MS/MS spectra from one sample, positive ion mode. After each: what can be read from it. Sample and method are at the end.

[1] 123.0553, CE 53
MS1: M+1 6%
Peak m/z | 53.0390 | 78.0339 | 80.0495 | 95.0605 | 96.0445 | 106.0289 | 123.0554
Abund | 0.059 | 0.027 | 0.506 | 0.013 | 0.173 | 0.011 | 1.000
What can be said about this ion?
Nicotinamide, C6H6N2O, [M+H]+, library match (level 2). SMILES NC(=O)c1cccnc1 Stereochemistry is not determined. It comes off at 119 s.
Peak formulas, by exact mass: 53.0390 = C4H5+ loss of C2H2N2O; 78.0339 = C5H4N+ loss of CH3NO; 80.0495 = C5H6N+ loss of HNCO; 96.0445 = C5H6NO+ loss of HCN; 106.0289 = C6H4NO+ loss of NH3; 123.0554 = precursor

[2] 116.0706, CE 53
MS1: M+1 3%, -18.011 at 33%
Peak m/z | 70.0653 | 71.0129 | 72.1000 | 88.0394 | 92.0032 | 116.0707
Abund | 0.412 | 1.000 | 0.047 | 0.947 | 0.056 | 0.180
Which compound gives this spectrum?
Ion C5H10NO2+, likely [M+H]+ of C5H9NO2; structure open. It comes off at 129 s.
Peak formulas, by exact mass: 70.0653 = C4H8N+ loss of CH2O2; 71.0129 = C3H3O2+ loss of C2H7N; 88.0394 = C3H6NO2+ loss of C2H4; 116.0707 = precursor

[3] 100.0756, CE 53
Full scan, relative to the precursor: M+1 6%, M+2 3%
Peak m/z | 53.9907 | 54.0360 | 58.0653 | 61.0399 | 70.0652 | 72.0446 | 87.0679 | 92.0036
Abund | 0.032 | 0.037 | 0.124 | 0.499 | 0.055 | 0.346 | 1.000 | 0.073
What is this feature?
The ion is C5H10NO+. It comes off at 112 s.
Peak formulas, by exact mass: 58.0653 = C3H8N+ loss of C2H2O; 70.0652 = C4H8N+ loss of CH2O; 72.0446 = C3H6NO+ loss of C2H4

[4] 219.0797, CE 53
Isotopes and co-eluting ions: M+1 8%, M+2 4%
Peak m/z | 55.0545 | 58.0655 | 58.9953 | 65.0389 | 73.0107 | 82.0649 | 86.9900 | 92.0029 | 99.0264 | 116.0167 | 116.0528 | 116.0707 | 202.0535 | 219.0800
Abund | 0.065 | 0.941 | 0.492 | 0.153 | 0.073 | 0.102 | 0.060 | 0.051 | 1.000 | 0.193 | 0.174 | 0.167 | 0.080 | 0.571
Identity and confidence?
Ion C8H15N2O3S+, likely [M+H]+ of C8H14N2O3S; structure open. It comes off at 115 s.
Structure candidates for C8H14N2O3S [M+H]+, most likely first: CC1(C)NC(C(=O)NCC(=O)O)CS1 (in silico) 18%; CCC1NC(C(=O)NCC(=O)O)CS1 (in silico) 4%; other 78%
Peak formulas, by exact mass: 55.0545 = C4H7+ loss of C4H8N2O3S; 58.0655 = C3H8N+ loss of C5H7NO3S; 58.9953 = C2H3S+ loss of C6H12N2O3; 65.0389 = C5H5+ loss of C3H10N2O3S; 73.0107 = C3H5S+ loss of C5H10N2O3; 82.0649 = C5H8N+ loss of C3H7NO3S; 86.9900 = C3H3OS+ loss of C5H12N2O2; 99.0264 = C5H7S+ loss of C3H8N2O3; 116.0167 = C4H6NOS+ loss of C4H9NO2; 116.0528 = C5H10NS+ loss of C3H5NO3; 116.0707 = C5H10NO2+ loss of C3H5NOS; 202.0535 = C8H12NO3S+ loss of NH3; 219.0800 = precursor

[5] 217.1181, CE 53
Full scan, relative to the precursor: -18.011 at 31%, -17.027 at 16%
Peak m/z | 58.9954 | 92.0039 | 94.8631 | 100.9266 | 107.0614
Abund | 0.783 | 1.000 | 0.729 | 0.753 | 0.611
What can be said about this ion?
Unassigned. It comes off at 99 s.

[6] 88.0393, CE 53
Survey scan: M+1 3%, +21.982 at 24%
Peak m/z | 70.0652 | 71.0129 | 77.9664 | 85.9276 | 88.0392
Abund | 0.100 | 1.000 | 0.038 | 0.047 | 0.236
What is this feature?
The ion is C3H6NO2+. It comes off at 119 s.
Peak formulas, by exact mass: 71.0129 = C3H3O2+ loss of NH3; 88.0392 = precursor

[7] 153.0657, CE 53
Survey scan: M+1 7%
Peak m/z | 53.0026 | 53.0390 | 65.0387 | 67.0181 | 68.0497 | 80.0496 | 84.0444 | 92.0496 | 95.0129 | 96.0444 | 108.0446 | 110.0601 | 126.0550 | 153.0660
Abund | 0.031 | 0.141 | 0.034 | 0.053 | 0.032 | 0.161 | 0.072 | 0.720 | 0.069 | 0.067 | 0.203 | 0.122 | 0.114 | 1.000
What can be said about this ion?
Level 3: C7H8N2O2 | [M+H]+ | Cn1ccc(=O)c(C(=N)O)c1 or isomer. It comes off at 103 s.
Peak formulas, by exact mass: 53.0026 = C3HO+ loss of C4H8N2O; 53.0390 = C4H5+ loss of C3H4N2O2; 67.0181 = C4H3O+ loss of C3H6N2O; 68.0497 = C4H6N+ loss of C3H3NO2; 80.0496 = C5H6N+ loss of C2H3NO2; 84.0444 = C4H6NO+ loss of C3H3NO; 92.0496 = C6H6N+ loss of CH3NO2; 95.0129 = C5H3O2+ loss of C2H6N2; 108.0446 = C6H6NO+ loss of CH3NO; 153.0660 = precursor

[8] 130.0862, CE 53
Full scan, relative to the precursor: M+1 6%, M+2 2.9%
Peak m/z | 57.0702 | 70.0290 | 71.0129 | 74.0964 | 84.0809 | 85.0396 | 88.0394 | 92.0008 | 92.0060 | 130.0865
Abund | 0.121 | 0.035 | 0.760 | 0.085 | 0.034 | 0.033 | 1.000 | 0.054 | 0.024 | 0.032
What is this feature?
Ion C6H12NO2+, likely [M+H]+ of C6H11NO2; structure open. It comes off at 119 s.
Structure candidates for C6H11NO2 [M+H]+, most likely first: CC(C)NC(=O)C=CO (in silico) 9%; 3-propoxyprop-2-enamide, CCCOC=CC(N)=O 3%; 3-hydroxy-N-propylprop-2-enamide, CCCNC(=O)C=CO 3%; other 85%
Peak formulas, by exact mass: 57.0702 = C4H9+ loss of C2H3NO2; 71.0129 = C3H3O2+ loss of C3H9N; 74.0964 = C4H12N+ loss of C2O2; 88.0394 = C3H6NO2+ loss of C3H6; 130.0865 = precursor

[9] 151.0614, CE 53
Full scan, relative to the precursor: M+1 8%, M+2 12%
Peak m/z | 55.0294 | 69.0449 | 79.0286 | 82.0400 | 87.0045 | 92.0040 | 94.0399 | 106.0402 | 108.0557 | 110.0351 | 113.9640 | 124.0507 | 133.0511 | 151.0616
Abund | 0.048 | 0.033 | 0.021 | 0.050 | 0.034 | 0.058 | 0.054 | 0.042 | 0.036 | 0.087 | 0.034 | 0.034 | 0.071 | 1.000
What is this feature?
The ion is C6H7N4O+. It comes off at 128 s.
Peak formulas, by exact mass: 55.0294 = C2H3N2+ loss of C4H4N2O; 69.0449 = C3H5N2+ loss of C3H2N2O; 79.0286 = C4H3N2+ loss of C2H4N2O; 82.0400 = C3H4N3+ loss of C3H3NO; 94.0399 = C4H4N3+ loss of C2H3NO; 106.0402 = C5H4N3+ loss of CH3NO; 108.0557 = C5H6N3+ loss of HNCO; 110.0351 = C4H4N3O+ loss of C2H3N; 124.0507 = C5H6N3O+ loss of HCN; 133.0511 = C6H5N4+ loss of H2O; 151.0616 = precursor

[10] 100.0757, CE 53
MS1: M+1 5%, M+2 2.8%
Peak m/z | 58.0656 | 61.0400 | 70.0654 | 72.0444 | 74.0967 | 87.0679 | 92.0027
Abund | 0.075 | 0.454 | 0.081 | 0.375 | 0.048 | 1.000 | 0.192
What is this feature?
The ion is C5H10NO+. It comes off at 135 s.
Peak formulas, by exact mass: 58.0656 = C3H8N+ loss of C2H2O; 70.0654 = C4H8N+ loss of CH2O; 72.0444 = C3H6NO+ loss of C2H4

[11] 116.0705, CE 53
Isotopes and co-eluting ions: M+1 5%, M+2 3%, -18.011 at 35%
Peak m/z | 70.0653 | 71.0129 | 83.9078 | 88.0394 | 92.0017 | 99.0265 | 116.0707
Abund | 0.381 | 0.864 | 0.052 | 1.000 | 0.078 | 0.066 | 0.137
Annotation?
Ion C5H10NO2+, likely [M+H]+ of C5H9NO2; structure open. It comes off at 106 s.
Peak formulas, by exact mass: 70.0653 = C4H8N+ loss of CH2O2; 71.0129 = C3H3O2+ loss of C2H7N; 88.0394 = C3H6NO2+ loss of C2H4; 116.0707 = precursor

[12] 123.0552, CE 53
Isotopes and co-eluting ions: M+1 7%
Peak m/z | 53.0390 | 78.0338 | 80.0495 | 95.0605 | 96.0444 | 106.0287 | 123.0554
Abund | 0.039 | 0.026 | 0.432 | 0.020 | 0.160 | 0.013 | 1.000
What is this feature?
Putatively Nicotinamide (C6H6N2O, [M+H]+): NC(=O)c1cccnc1. It comes off at 142 s.
Peak formulas, by exact mass: 53.0390 = C4H5+ loss of C2H2N2O; 78.0338 = C5H4N+ loss of CH3NO; 80.0495 = C5H6N+ loss of HNCO; 96.0444 = C5H6NO+ loss of HCN; 106.0287 = C6H4NO+ loss of NH3; 123.0554 = precursor

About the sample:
Organism: Mus musculus
Instrument: Thermo Q Exactive Orbitrap
Preparation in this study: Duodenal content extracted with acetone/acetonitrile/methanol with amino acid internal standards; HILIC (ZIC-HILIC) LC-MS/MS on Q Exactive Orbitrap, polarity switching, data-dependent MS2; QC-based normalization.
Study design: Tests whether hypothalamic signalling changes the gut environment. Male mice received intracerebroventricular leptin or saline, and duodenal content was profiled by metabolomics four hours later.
Run details: time: 4 h after injection; dose: 3 µg per mouse; material: duodenum intestinal content; treatment: intracerebroventricular leptin
Project: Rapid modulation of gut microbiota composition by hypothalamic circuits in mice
